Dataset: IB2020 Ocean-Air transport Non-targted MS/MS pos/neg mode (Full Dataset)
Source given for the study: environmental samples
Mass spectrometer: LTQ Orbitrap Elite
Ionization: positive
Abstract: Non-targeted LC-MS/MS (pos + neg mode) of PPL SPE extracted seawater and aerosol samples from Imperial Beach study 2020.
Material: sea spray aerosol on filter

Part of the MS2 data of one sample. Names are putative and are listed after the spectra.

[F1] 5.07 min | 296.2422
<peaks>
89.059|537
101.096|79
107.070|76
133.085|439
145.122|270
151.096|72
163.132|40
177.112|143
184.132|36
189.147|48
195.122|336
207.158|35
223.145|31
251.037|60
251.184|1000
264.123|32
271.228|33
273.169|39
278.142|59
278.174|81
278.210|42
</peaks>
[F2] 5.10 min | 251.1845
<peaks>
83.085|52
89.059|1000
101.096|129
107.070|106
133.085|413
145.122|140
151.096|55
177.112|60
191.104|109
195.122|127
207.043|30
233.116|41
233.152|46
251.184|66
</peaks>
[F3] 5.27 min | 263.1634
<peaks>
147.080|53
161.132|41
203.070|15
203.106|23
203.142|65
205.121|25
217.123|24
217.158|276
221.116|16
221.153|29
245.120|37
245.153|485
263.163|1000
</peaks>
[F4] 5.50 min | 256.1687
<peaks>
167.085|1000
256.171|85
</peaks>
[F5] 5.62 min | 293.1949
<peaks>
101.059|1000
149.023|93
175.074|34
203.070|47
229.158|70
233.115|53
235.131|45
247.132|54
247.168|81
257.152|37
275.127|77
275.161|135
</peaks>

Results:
F1 (296.2422): Ion C14H34NO5+, likely [M+NH4]+ of C14H30O5; structure open.
Annotated peaks: 251.184 = C12H27O5+ (C2H7N lost); 195.122 = C8H19O5+ (C6H15N lost); 151.096 = C6H15O4+ (C8H19NO lost); 145.122 = C8H17O2+ (C6H17NO3 lost); 133.085 = C6H13O3+ (C8H21NO2 lost); 107.070 = C4H11O3+ (C10H23NO2 lost); 101.096 = C6H13O+ (C8H21NO4 lost); 89.059 = C4H9O2+
Candidates for C14H30O5 [M+NH4]+, with the chance of each: 1-[2-[2-[2-(2-ethoxyethoxy)ethoxy]ethoxy]ethoxy]butane, CCCCOCCOCCOCCOCCOCC 36%; other 64%
F2 (251.1845): C12H26O5, seen as [M+H]+. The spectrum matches Tetraethyleneglycol monobutyl ether, CCCCOCCOCCOCCOCCO (MSI level 2). Co-elutes with F1, which gives this ion as a fragment: possibly formed in the source.
Annotated peaks: 251.184 = C12H27O5+ (precursor); 195.122 = C8H19O5+ (piece *OCCOCCOCCOCCO); 177.112 = C8H17O4+ (piece *CCOCCOCCOCCO); 151.096 = C6H15O4+ (piece *OCCOCCOCCO); 145.122 = C8H17O2+ (piece *CCOCCOCCCC); 133.085 = C6H13O3+ (piece *CCOCCOCCO); 107.070 = C4H11O3+ (piece *OCCOCCO); 101.096 = C6H13O+ (piece *CCOCCCC); 89.059 = C4H9O2+ (piece *CCOCCO); 83.085 = C6H11+ (C6H16O5 lost)
F3 (263.1634): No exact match. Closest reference: Terrecyclic Acid, C=C1C(=O)CC2C3CCC(C(=O)O)C12CC3(C)C ([M+H]+ 249.1485), shifted by +14.0157 (+CH2). Ion C16H23O3+, neutral C16H22O3. The formula is firmer than the structure.
Annotated peaks: 263.163 = C16H23O3+ (precursor); 245.153 = C16H21O2+ (H2O lost); 221.153 = C14H21O2+ (C2H2O lost); 217.158 = C15H21O+ (CH2O2 lost); 203.142 = C14H19O+ (C2H4O2 lost); 161.132 = C12H17+ (C4H6O3 lost); 147.080 = C10H11O+ (C6H12O2 lost)
F4 (256.1687): Ion formula C17H22NO+; adduct and structure open.
Annotated peaks: 256.171 = C17H22NO+ (precursor); 167.085 = C13H11+ (C4H11NO lost)
F5 (293.1949): Ion formula C14H29O6+; adduct and structure open.
Annotated peaks: 101.059 = C5H9O2+ (C9H20O4 lost)
